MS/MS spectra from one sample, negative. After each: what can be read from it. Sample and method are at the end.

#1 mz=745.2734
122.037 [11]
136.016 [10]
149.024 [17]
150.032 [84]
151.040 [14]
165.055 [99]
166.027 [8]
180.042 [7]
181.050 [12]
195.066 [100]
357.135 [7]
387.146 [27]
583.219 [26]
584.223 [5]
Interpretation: Likely formula C37H46O16 ([M-H]-, ion C37H45O16-). Energy setting: 27.5.
Peak assignments: 122.037 C7H6O2-• | 149.024 C8H5O3- | 150.032 C8H6O3-• | 151.040 C8H7O3- | 165.055 C9H9O3- | 181.050 C9H9O4- | 195.066 C10H11O4- | 357.135 C20H21O6- | 387.146 C21H23O7- | 583.219 C31H35O11-

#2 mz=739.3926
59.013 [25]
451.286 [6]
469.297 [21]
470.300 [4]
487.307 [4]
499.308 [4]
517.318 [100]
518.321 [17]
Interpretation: Likely formula C36H56O12 ([M+CH3COO]-, ion C38H59O14-). Energy setting: 27.5.
Peak assignments: 451.286 C29H39O4- | 469.297 C29H41O5- | 487.307 C29H43O6- | 517.318 C30H45O7-

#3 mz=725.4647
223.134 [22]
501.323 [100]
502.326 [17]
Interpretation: No annotation. Energy setting: 27.5.

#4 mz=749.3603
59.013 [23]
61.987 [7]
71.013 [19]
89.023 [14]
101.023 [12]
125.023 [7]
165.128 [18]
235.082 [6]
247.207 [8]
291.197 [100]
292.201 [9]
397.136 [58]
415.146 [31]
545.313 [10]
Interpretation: Composition C35H57O17-; not identified further. Energy setting: 27.5.
Peak assignments: 101.023 C4H5O3- | 165.128 C11H17O- | 235.082 C9H15O7- | 247.207 C17H27O- | 291.197 C18H27O3- | 397.136 C15H25O12- | 415.146 C15H27O13-

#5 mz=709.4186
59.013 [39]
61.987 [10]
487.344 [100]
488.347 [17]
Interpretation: Not annotated. Energy setting: 27.5.

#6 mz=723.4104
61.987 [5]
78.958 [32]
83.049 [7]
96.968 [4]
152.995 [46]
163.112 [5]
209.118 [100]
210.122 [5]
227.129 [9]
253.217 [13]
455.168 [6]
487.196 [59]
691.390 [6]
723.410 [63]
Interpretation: Likely formula C35H65O13P ([M-H]-, ion C35H64O13P-). Energy setting: 27.5.
Peak assignments: 152.995 C3H6O5P- | 163.112 C11H15O- | 209.118 C12H17O3- | 227.129 C12H19O4- | 253.217 C16H29O2- | 455.168 C18H32O11P- | 487.196 C19H36O12P- | 723.410 precursor

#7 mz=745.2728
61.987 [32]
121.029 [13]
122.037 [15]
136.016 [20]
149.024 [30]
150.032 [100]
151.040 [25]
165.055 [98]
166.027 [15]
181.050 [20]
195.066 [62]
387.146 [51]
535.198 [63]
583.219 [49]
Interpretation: Composition C37H45O16-; not identified further. Energy setting: 27.5.
Peak assignments: 121.029 C7H5O2- | 122.037 C7H6O2-• | 136.016 C7H4O3-• | 149.024 C8H5O3- | 150.032 C8H6O3-• | 151.040 C8H7O3- | 165.055 C9H9O3- | 166.027 C8H6O4-• | 181.050 C9H9O4- | 195.066 C10H11O4- | 387.146 C21H23O7- | 535.198 C30H31O9- | 583.219 C31H35O11-

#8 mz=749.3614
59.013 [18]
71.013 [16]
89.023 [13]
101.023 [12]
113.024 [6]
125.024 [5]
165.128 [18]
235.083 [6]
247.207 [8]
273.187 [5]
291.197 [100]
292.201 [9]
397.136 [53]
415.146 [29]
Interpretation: Composition C35H57O17-; not identified further. Energy setting: 27.5.
Peak assignments: 101.023 C4H5O3- | 113.024 C5H5O3- | 125.024 C6H5O3- | 165.128 C11H17O- | 235.083 C9H15O7- | 247.207 C17H27O- | 273.187 C18H25O2- | 291.197 C18H27O3- | 397.136 C15H25O12- | 415.146 C15H27O13-

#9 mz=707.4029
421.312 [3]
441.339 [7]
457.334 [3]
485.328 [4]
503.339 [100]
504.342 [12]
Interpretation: Likely formula C38H60O12 ([M-H]-, ion C38H59O12-). Energy setting: 27.5.
Possible structures for C38H60O12 [M-H]- (probability): CC(=O)OCC1OC(OC(=O)C23CCC(C)C(C)(O)C2C2=CCC4C5(C)CC(O)C(O)C(C)(CO)C5CCC4(C)C2(C)CC3)C(O)C(O)C1O 10% | other 90%
Peak assignments: 441.339 C29H45O3- | 503.339 C30H47O6-

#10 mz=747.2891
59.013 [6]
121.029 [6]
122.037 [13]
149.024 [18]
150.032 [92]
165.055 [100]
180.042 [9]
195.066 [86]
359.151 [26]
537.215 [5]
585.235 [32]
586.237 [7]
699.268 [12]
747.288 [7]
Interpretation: Likely formula C37H48O16 ([M-H]-, ion C37H47O16-). Energy setting: 27.5.
Possible structures for C37H48O16 [M-H]- (probability): COc1cc(C(O)C(CO)Oc2c(OC)cc(C3Oc4c(OC)cc(CCCOC5OC(CO)C(O)C(O)C5O)cc4C3CO)cc2OC)ccc1O (in silico) 9% | COc1cc(C(O)C(CO)Oc2c(OC)cc(C3Oc4c(OC)cc(CCCO)cc4C3COC3OC(CO)C(O)C(O)C3O)cc2OC)ccc1O 4% | other 87%
Peak assignments: 121.029 C7H5O2- | 122.037 C7H6O2-• | 149.024 C8H5O3- | 150.032 C8H6O3-• | 165.055 C9H9O3- | 195.066 C10H11O4- | 359.151 C20H23O6- | 585.235 C31H37O11- | 699.268 C36H43O14- (CH4O2 lost) | 747.288 precursor

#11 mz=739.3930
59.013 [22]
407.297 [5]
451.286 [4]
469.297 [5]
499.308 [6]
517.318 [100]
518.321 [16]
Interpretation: Likely formula C36H56O12 ([M+CH3COO]-, ion C38H59O14-). Energy setting: 27.5.
Peak assignments: 407.297 C28H39O2- | 451.286 C29H39O4- | 469.297 C29H41O5- | 499.308 C30H43O6- | 517.318 C30H45O7-

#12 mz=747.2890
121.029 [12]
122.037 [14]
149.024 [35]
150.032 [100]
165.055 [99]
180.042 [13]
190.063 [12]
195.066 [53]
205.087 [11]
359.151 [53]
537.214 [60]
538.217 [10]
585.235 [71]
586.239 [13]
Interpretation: Likely formula C37H48O16 ([M-H]-, ion C37H47O16-). Energy setting: 27.5.
Peak assignments: 121.029 C7H5O2- | 122.037 C7H6O2-• | 149.024 C8H5O3- | 150.032 C8H6O3-• | 165.055 C9H9O3- | 180.042 C9H8O4-• | 190.063 C11H10O3-• | 195.066 C10H11O4- | 205.087 C12H13O3- | 359.151 C20H23O6- | 537.214 C30H33O9- | 585.235 C31H37O11-
